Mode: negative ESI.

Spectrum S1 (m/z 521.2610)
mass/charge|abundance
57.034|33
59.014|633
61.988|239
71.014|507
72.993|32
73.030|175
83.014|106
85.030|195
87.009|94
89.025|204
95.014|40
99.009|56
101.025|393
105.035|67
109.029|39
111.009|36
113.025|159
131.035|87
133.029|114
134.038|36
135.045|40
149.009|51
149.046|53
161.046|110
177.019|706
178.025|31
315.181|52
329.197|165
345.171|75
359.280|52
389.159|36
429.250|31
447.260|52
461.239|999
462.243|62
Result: The ion is C24H41O12-. Confidence 1.00. Energy setting: 27.5.
Peak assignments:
59.014 C2H3O2-
71.014 C3H3O2-
73.030 C3H5O2-
83.014 C4H3O2-
85.030 C4H5O2-
87.009 C3H3O3-
89.025 C3H5O3-
95.014 C5H3O2-
99.009 C4H3O3-
101.025 C4H5O3-
105.035 C7H5O-
113.025 C5H5O3-
131.035 C5H7O4-
133.029 C8H5O2-
135.045 C8H7O2-
149.009 C4H5O6-
149.046 C5H9O5-
161.046 C6H9O5-
177.019 C9H5O4-
315.181 C16H27O6-
329.197 C17H29O6-
359.280 C20H39O5-
447.260 C22H39O9- loss of C2H2O3
461.239 C22H37O10- loss of C2H4O2

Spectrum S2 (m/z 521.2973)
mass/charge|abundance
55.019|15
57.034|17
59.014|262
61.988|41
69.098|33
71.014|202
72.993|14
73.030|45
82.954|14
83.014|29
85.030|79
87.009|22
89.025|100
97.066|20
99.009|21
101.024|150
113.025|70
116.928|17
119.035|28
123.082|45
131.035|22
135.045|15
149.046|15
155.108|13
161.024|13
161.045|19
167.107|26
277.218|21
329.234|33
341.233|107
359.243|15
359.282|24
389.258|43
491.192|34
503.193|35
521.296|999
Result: The ion is C25H45O11-. Confidence 0.96. Energy setting: 27.5.
Peak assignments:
55.019 C3H3O-
57.034 C3H5O-
59.014 C2H3O2-
71.014 C3H3O2-
72.993 C2HO3-
73.030 C3H5O2-
83.014 C4H3O2-
85.030 C4H5O2-
87.009 C3H3O3-
89.025 C3H5O3-
97.066 C6H9O-
99.009 C4H3O3-
101.024 C4H5O3-
113.025 C5H5O3-
119.035 C4H7O4-
123.082 C8H11O-
131.035 C5H7O4-
135.045 C8H7O2-
149.046 C5H9O5-
155.108 C9H15O2-
161.024 C9H5O3-
161.045 C6H9O5-
167.107 C10H15O2-
277.218 C18H29O2-
329.234 C18H33O5-
341.233 C19H33O5-
359.243 C19H35O6-
359.282 C20H39O5-
521.296 precursor

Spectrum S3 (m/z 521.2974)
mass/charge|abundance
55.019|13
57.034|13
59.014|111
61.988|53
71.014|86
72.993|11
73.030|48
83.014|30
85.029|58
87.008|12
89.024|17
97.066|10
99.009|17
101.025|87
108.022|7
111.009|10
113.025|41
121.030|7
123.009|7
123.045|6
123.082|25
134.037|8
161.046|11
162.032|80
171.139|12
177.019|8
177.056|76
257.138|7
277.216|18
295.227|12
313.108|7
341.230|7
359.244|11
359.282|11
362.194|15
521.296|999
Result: The ion is C25H45O11-. Confidence 0.96. Energy setting: 27.5.
Peak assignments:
55.019 C3H3O-
57.034 C3H5O-
59.014 C2H3O2-
71.014 C3H3O2-
72.993 C2HO3-
73.030 C3H5O2-
83.014 C4H3O2-
85.029 C4H5O2-
87.008 C3H3O3-
89.024 C3H5O3-
97.066 C6H9O-
99.009 C4H3O3-
101.025 C4H5O3-
111.009 C5H3O3-
113.025 C5H5O3-
121.030 C7H5O2-
123.045 C7H7O2-
123.082 C8H11O-
161.046 C6H9O5-
162.032 C9H6O3-•
171.139 C10H19O2-
177.019 C9H5O4-
177.056 C10H9O3-
277.216 C18H29O2-
295.227 C18H31O3-
359.244 C19H35O6-
359.282 C20H39O5-
521.296 precursor

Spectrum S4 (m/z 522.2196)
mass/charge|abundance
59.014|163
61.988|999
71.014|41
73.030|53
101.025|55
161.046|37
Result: Formula only (level 4): ion C22H36NO13-; adduct uncertain. Energy setting: 27.5.
Peak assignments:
59.014 C2H3O2-
71.014 C3H3O2-
73.030 C3H5O2-
101.025 C4H5O3-

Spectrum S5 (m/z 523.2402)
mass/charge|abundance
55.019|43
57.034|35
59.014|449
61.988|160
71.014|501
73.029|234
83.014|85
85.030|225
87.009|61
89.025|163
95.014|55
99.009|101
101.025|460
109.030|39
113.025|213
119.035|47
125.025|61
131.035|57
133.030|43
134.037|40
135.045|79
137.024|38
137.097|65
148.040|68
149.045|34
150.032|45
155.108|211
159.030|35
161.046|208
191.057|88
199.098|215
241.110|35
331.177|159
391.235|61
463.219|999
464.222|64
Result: The ion is C23H39O13-. Confidence 1.00. Energy setting: 27.5.
Peak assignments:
55.019 C3H3O-
59.014 C2H3O2-
71.014 C3H3O2-
73.029 C3H5O2-
83.014 C4H3O2-
85.030 C4H5O2-
87.009 C3H3O3-
89.025 C3H5O3-
95.014 C5H3O2-
99.009 C4H3O3-
101.025 C4H5O3-
113.025 C5H5O3-
119.035 C4H7O4-
125.025 C6H5O3-
131.035 C5H7O4-
133.030 C8H5O2-
135.045 C8H7O2-
137.097 C9H13O-
155.108 C9H15O2-
161.046 C6H9O5-
191.057 C7H11O6-
199.098 C10H15O4-
331.177 C16H27O7-
391.235 C19H35O8-
463.219 C21H35O11- loss of C2H4O2

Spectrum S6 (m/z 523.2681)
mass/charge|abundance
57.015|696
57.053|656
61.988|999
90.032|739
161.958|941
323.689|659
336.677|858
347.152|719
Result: Unassigned. Energy setting: 27.5.

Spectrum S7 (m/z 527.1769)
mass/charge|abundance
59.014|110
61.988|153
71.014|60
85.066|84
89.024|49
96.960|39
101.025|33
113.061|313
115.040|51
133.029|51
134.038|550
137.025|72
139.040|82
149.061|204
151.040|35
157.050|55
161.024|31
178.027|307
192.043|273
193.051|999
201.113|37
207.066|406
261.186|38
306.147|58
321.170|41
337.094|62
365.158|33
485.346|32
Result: The ion is C24H31O13-. Confidence 0.98. Energy setting: 27.5.
Peak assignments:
59.014 C2H3O2-
71.014 C3H3O2-
85.066 C5H9O-
89.024 C3H5O3-
113.061 C6H9O2-
115.040 C5H7O3-
133.029 C8H5O2-
134.038 C8H6O2-•
137.025 C7H5O3-
139.040 C7H7O3-
149.061 C9H9O2-
157.050 C7H9O4-
178.027 C9H6O4-•
192.043 C10H8O4-•
193.051 C10H9O4-
207.066 C11H11O4-
321.170 C18H25O5-
337.094 C16H17O8-

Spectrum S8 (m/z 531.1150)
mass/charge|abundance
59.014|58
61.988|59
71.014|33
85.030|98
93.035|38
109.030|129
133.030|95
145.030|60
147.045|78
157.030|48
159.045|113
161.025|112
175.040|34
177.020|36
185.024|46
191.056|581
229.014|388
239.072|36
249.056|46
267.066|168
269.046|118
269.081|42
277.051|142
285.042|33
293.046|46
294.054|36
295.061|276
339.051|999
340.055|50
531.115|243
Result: The ion is C25H23O13-. Confidence 0.99. Energy setting: 27.5.
Peak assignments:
59.014 C2H3O2-
85.030 C4H5O2-
109.030 C6H5O2-
133.030 C8H5O2-
145.030 C9H5O2-
147.045 C9H7O2-
159.045 C10H7O2-
161.025 C9H5O3-
191.056 C7H11O6-
249.056 C16H9O3-
267.066 C16H11O4-
269.046 C15H9O5-
269.081 C16H13O4-
277.051 C17H9O4-
293.046 C17H9O5-
295.061 C17H11O5-
339.051 C18H11O7-
531.115 precursor

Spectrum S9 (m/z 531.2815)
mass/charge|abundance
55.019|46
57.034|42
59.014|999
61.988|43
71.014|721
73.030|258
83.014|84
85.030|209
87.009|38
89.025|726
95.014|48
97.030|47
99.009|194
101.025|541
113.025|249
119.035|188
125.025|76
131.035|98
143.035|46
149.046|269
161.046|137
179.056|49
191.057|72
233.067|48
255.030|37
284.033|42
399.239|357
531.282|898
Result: Likely formula C26H44O11 ([M-H]-, ion C26H43O11-). Class: Prenol lipids. Confidence 0.98. Energy setting: 27.5.
Peak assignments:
55.019 C3H3O-
57.034 C3H5O-
59.014 C2H3O2-
71.014 C3H3O2-
73.030 C3H5O2-
83.014 C4H3O2-
85.030 C4H5O2-
89.025 C3H5O3-
95.014 C5H3O2-
97.030 C5H5O2-
99.009 C4H3O3-
101.025 C4H5O3-
113.025 C5H5O3-
119.035 C4H7O4-
125.025 C6H5O3-
131.035 C5H7O4-
143.035 C6H7O4-
149.046 C5H9O5-
161.046 C6H9O5-
179.056 C6H11O6-
191.057 C7H11O6-
233.067 C9H13O7-
399.239 C21H35O7-
531.282 precursor

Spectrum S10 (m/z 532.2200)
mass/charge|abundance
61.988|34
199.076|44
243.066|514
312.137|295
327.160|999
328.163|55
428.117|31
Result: No confident match or formula. Energy setting: 27.5.

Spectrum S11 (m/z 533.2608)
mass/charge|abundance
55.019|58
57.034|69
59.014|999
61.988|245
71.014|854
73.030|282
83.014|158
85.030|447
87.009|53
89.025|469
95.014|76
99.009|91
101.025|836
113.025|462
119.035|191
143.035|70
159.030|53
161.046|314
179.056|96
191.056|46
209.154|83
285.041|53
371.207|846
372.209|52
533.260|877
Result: The ion is C25H41O12-. Confidence 1.00. Energy setting: 27.5.
Peak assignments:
55.019 C3H3O-
57.034 C3H5O-
59.014 C2H3O2-
71.014 C3H3O2-
73.030 C3H5O2-
83.014 C4H3O2-
85.030 C4H5O2-
87.009 C3H3O3-
89.025 C3H5O3-
95.014 C5H3O2-
99.009 C4H3O3-
101.025 C4H5O3-
113.025 C5H5O3-
119.035 C4H7O4-
143.035 C6H7O4-
159.030 C6H7O5-
161.046 C6H9O5-
179.056 C6H11O6-
191.056 C7H11O6-
209.154 C13H21O2-
285.041 C15H9O6-
371.207 C19H31O7-
533.260 precursor

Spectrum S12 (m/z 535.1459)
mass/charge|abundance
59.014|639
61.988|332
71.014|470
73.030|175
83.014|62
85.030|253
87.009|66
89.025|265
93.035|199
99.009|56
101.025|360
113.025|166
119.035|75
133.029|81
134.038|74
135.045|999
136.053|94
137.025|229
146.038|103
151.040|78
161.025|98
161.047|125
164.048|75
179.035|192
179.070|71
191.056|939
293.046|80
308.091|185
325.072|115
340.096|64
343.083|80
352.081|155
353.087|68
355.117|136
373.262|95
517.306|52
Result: Tentative composition C25H27O13-. Confidence 0.78. Energy setting: 27.5.
Peak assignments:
59.014 C2H3O2-
71.014 C3H3O2-
73.030 C3H5O2-
83.014 C4H3O2-
85.030 C4H5O2-
87.009 C3H3O3-
89.025 C3H5O3-
93.035 C6H5O-
99.009 C4H3O3-
101.025 C4H5O3-
113.025 C5H5O3-
119.035 C4H7O4-
133.029 C8H5O2-
135.045 C8H7O2-
137.025 C7H5O3-
146.038 C9H6O2-•
151.040 C8H7O3-
161.025 C9H5O3-
161.047 C6H9O5-
179.035 C9H7O4-
191.056 C7H11O6-
293.046 C17H9O5-
308.091 C15H16O7-•
325.072 C18H13O6-
343.083 C18H15O7-
352.081 C16H16O9-•
355.117 C20H19O6-

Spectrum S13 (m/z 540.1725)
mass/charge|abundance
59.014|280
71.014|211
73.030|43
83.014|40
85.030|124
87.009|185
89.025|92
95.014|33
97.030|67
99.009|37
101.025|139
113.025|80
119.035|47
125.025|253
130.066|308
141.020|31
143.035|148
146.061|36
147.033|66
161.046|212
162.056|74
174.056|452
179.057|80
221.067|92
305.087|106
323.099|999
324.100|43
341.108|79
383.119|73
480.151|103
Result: The ion is C24H30NO13-. Confidence 0.97. Energy setting: 27.5.
Peak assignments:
59.014 C2H3O2-
71.014 C3H3O2-
73.030 C3H5O2-
83.014 C4H3O2-
85.030 C4H5O2-
87.009 C3H3O3-
89.025 C3H5O3-
97.030 C5H5O2-
101.025 C4H5O3-
113.025 C5H5O3-
119.035 C4H7O4-
125.025 C6H5O3-
130.066 C9H8N-
143.035 C6H7O4-
161.046 C6H9O5-
162.056 C9H8NO2-
174.056 C10H8NO2-
179.057 C6H11O6-
221.067 C8H13O7-
305.087 C12H17O9-
323.099 C12H19O10-
341.108 C12H21O11-
383.119 C14H23O12-
480.151 C22H26NO11- loss of C2H4O2

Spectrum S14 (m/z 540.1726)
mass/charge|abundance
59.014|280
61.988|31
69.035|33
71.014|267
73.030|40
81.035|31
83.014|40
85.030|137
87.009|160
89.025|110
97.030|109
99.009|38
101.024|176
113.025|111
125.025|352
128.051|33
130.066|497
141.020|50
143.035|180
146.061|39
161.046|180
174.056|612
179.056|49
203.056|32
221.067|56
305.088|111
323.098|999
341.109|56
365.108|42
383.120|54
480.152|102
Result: The ion is C24H30NO13-. Confidence 0.97. Energy setting: 27.5.
Peak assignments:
59.014 C2H3O2-
71.014 C3H3O2-
73.030 C3H5O2-
83.014 C4H3O2-
85.030 C4H5O2-
87.009 C3H3O3-
89.025 C3H5O3-
97.030 C5H5O2-
101.024 C4H5O3-
113.025 C5H5O3-
125.025 C6H5O3-
130.066 C9H8N-
141.020 C6H5O4-
143.035 C6H7O4-
161.046 C6H9O5-
174.056 C10H8NO2-
179.056 C6H11O6-
221.067 C8H13O7-
305.088 C12H17O9-
323.098 C12H19O10-
341.109 C12H21O11-
365.108 C14H21O11-
383.120 C14H23O12-
480.152 C22H26NO11- loss of C2H4O2

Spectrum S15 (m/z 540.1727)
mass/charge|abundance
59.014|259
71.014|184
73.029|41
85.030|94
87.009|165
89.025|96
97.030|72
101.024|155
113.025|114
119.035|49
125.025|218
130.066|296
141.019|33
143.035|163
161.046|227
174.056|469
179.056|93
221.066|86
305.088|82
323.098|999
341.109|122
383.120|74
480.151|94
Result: Likely formula C24H31NO13 ([M-H]-, ion C24H30NO13-). Confidence 0.82. Energy setting: 27.5.
Peak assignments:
59.014 C2H3O2-
71.014 C3H3O2-
73.029 C3H5O2-
85.030 C4H5O2-
87.009 C3H3O3-
89.025 C3H5O3-
97.030 C5H5O2-
101.024 C4H5O3-
113.025 C5H5O3-
119.035 C4H7O4-
125.025 C6H5O3-
130.066 C9H8N-
143.035 C6H7O4-
161.046 C6H9O5-
174.056 C10H8NO2-
179.056 C6H11O6-
221.066 C8H13O7-
305.088 C12H17O9-
323.098 C12H19O10-
341.109 C12H21O11-
383.120 C14H23O12-
480.151 C22H26NO11- loss of C2H4O2

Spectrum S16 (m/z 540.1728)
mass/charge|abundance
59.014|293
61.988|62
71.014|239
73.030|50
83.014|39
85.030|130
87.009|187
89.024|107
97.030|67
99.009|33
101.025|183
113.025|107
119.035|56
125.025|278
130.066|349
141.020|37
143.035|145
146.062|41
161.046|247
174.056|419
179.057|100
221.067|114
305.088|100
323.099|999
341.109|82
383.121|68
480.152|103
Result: The ion is C24H30NO13-. Confidence 0.97. Energy setting: 27.5.
Peak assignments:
59.014 C2H3O2-
71.014 C3H3O2-
73.030 C3H5O2-
85.030 C4H5O2-
87.009 C3H3O3-
89.024 C3H5O3-
97.030 C5H5O2-
101.025 C4H5O3-
113.025 C5H5O3-
119.035 C4H7O4-
125.025 C6H5O3-
130.066 C9H8N-
143.035 C6H7O4-
146.062 C9H8NO-
161.046 C6H9O5-
174.056 C10H8NO2-
179.057 C6H11O6-
221.067 C8H13O7-
305.088 C12H17O9-
323.099 C12H19O10-
341.109 C12H21O11-
383.121 C14H23O12-
480.152 C22H26NO11- loss of C2H4O2

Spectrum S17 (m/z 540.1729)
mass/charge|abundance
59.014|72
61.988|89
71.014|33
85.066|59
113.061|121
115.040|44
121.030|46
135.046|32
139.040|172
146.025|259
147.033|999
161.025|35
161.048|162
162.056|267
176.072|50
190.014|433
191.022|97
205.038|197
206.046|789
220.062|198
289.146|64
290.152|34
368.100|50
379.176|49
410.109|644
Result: Tentative composition C24H30NO13-. Confidence 0.87. Energy setting: 27.5.
Peak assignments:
59.014 C2H3O2-
85.066 C5H9O-
113.061 C6H9O2-
115.040 C5H7O3-
121.030 C7H5O2-
139.040 C7H7O3-
147.033 C8H5NO2-•
161.048 C9H7NO2-•
162.056 C9H8NO2-
176.072 C10H10NO2-
205.038 C10H7NO4-•
206.046 C10H8NO4-
220.062 C11H10NO4-
289.146 C17H21O4-
368.100 C16H18NO9-
379.176 C20H27O7-
410.109 C18H20NO10-

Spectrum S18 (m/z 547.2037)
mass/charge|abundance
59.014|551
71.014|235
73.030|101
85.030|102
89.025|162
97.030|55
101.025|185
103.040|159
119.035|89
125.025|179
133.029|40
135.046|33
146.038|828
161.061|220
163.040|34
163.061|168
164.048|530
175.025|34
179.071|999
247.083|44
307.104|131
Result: The ion is C24H35O14-. Confidence 1.00. Energy setting: 27.5.
Peak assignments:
59.014 C2H3O2-
71.014 C3H3O2-
73.030 C3H5O2-
85.030 C4H5O2-
89.025 C3H5O3-
97.030 C5H5O2-
101.025 C4H5O3-
103.040 C4H7O3-
119.035 C4H7O4-
125.025 C6H5O3-
133.029 C8H5O2-
146.038 C9H6O2-•
161.061 C10H9O2-
163.061 C6H11O5-
164.048 C9H8O3-•
179.071 C10H11O3-
247.083 C10H15O7-
307.104 C12H19O9-

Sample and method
Study organism: Clematis chinensis
Mass spectrometer: Q Exactive
Project: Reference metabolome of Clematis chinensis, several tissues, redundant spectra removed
